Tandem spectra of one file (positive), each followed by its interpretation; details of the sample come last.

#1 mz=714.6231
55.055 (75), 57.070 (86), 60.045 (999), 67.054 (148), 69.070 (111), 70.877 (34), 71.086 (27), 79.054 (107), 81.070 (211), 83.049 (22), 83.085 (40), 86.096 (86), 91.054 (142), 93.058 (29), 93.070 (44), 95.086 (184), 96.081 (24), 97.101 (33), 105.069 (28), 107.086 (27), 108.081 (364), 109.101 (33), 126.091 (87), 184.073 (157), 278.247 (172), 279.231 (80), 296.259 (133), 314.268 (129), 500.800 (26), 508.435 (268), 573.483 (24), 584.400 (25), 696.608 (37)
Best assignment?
Level 4: C42H84NO7+. Retention time: 3.6 min.
Assigned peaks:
  m/z 314.268 C18H36NO3+
  m/z 296.259 C18H34NO2+
  m/z 279.231 C18H31O2+
  m/z 278.247 C18H32NO+
  m/z 184.073 C9H12O4+•
  m/z 126.091 C7H12NO+
  m/z 108.081 C7H10N+
  m/z 95.086 C7H11+
  m/z 93.070 C7H9+
  m/z 91.054 C7H7+
  m/z 86.096 C5H12N+
  m/z 83.085 C6H11+
  m/z 81.070 C6H9+
  m/z 79.054 C6H7+
  m/z 69.070 C5H9+
  m/z 67.054 C5H7+
  m/z 60.045 C2H6NO+
  m/z 57.070 C4H9+
  m/z 55.055 C4H7+

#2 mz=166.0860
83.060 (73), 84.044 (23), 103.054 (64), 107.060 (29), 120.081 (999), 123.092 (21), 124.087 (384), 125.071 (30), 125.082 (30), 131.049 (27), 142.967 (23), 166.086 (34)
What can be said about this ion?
Phenylalanine, NC(Cc1ccccc1)C(=O)O; C9H11NO2, [M+H]+. No standard was run. Retention time: 3.7 min.
Ranked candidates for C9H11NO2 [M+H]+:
  Phenylalanine, NC(Cc1ccccc1)C(=O)O: 90%
  not listed: 10%
Assigned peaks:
  m/z 166.086 C9H12NO2+ (precursor)
  m/z 120.081 C8H10N+ phenylalanine immonium
  m/z 103.054 C8H7+ (loss of CH5NO2)

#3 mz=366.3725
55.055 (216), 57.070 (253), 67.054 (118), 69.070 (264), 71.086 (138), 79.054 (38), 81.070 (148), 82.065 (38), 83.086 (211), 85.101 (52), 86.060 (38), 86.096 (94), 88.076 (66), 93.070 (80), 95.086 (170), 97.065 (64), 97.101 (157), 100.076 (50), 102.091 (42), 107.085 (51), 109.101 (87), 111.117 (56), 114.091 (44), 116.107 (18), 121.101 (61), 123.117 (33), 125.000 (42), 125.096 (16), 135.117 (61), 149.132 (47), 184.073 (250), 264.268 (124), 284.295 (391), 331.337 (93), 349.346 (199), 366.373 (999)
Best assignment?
Best formula C24H47NO as [M+H]+; not identified further. Retention time: 3.7 min.
Assigned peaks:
  m/z 366.373 C24H48NO+ (precursor)
  m/z 349.346 C24H45O+ (loss of NH3)
  m/z 331.337 C24H43+ (loss of H2O + NH3)
  m/z 284.295 C18H38NO+ (loss of C6H10)
  m/z 264.268 C18H34N+
  m/z 149.132 C11H17+
  m/z 135.117 C10H15+
  m/z 125.096 C8H13O+
  m/z 123.117 C9H15+
  m/z 121.101 C9H13+
  m/z 116.107 C6H14NO+
  m/z 114.091 C6H12NO+
  m/z 111.117 C8H15+
  m/z 109.101 C8H13+
  m/z 107.085 C8H11+
  m/z 102.091 C5H12NO+
  m/z 100.076 C5H10NO+
  m/z 97.101 C7H13+
  m/z 97.065 C6H9O+
  m/z 95.086 C7H11+
  m/z 93.070 C7H9+
  m/z 88.076 C4H10NO+
  m/z 86.096 C5H12N+
  m/z 86.060 C4H8NO+
  m/z 85.101 C6H13+
  m/z 83.086 C6H11+
  m/z 82.065 C5H8N+
  m/z 81.070 C6H9+
  m/z 79.054 C6H7+
  m/z 71.086 C5H11+
  m/z 69.070 C5H9+
  m/z 67.054 C5H7+
  m/z 57.070 C4H9+
  m/z 55.055 C4H7+

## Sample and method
Organism: Mus musculus
MS platform: Q Exactive
Preparation in this study: Aqueous and organic tissue extracts mixed; Q Exactive, positive mode, data-dependent MS2.
Study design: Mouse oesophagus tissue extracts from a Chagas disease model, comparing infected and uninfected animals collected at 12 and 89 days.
Material: oesophagus tissue
Extract: aqueous and organic extracts mixed
Method: Q Exactive, positive mode, ddMS2
Data set: Mice GIMap Oesophagus Positive
